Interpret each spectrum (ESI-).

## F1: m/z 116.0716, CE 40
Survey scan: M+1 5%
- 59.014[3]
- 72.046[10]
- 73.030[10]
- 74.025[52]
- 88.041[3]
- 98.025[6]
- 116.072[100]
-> The ion is C5H10NO2-. tR 7.7 min.
Peak formulas, by exact mass: 116.072: C5H10NO2- precursor; 88.041: C3H6NO2- loss of C2H4; 74.025: C2H4NO2- loss of C3H6; 73.030: C3H5O2- loss of C2H5N; 72.046: C3H6NO- loss of C2H4O; 59.014: C2H3O2- loss of C3H7N

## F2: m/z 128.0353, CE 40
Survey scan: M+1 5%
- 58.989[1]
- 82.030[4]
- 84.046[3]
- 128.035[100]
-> The ion is C5H6NO3-. tR 7.5 min.
Peak formulas, by exact mass: 128.035: C5H6NO3- precursor; 84.046: C4H6NO- loss of CO2; 82.030: C4H4NO- loss of CH2O2

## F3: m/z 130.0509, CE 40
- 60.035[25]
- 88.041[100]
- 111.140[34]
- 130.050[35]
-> The ion is C5H8NO3-. tR 7.8 min.
Peak formulas, by exact mass: 130.050: C5H8NO3- precursor; 88.041: C3H6NO2- loss of C2H2O

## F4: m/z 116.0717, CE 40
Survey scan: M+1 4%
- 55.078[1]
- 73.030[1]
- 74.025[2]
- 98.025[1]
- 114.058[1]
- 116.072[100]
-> The ion is C5H10NO2-. tR 7.8 min.
Peak formulas, by exact mass: 116.072: C5H10NO2- precursor; 74.025: C2H4NO2- loss of C3H6; 73.030: C3H5O2- loss of C2H5N

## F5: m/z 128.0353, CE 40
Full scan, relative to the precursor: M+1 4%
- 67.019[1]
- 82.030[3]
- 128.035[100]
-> The ion is C5H6NO3-. tR 7.7 min.
Peak formulas, by exact mass: 128.035: C5H6NO3- precursor; 82.030: C4H4NO- loss of CH2O2; 67.019: C4H3O- loss of CH3NO2

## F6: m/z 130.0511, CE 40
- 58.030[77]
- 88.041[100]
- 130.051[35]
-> The ion is C5H8NO3-. tR 7.6 min.
Peak formulas, by exact mass: 130.051: C5H8NO3- precursor; 88.041: C3H6NO2- loss of C2H2O; 58.030: C2H4NO- loss of C3H4O2

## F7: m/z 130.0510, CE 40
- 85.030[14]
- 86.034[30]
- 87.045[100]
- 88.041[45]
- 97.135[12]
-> The ion is C5H8NO3-. tR 8.1 min.
Peak formulas, by exact mass: 88.041: C3H6NO2- loss of C2H2O; 87.045: C4H7O2- loss of HNCO; 85.030: C4H5O2- loss of CH3NO

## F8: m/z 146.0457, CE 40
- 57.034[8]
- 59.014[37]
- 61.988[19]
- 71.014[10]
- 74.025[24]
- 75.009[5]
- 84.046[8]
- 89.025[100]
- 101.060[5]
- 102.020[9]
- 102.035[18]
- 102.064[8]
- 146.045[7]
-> The ion is C5H8NO4-. Likely class: Carboxylic acids and derivatives. tR 7.6 min.
Peak formulas, by exact mass: 146.045: C5H8NO4- precursor; 102.020: C3H4NO3- loss of C2H4O; 89.025: C3H5O3- loss of C2H3NO; 84.046: C4H6NO- loss of CH2O3; 75.009: C2H3O3- loss of C3H5NO; 74.025: C2H4NO2- loss of C3H4O2; 71.014: C3H3O2- loss of C2H5NO2; 59.014: C2H3O2- loss of C3H5NO2; 57.034: C3H5O- loss of C2H3NO3

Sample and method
Sample origin: Mus musculus
Mass spectrometer: Thermo Q Exactive Orbitrap
This injection: material: tumor interstitial fluid (pancreatic ductal adenocarcinoma); genotype: control (Arg1fl/fl); chromatography: HILIC; XBridge Amide (100 x 4.6mm,3.5um)
Data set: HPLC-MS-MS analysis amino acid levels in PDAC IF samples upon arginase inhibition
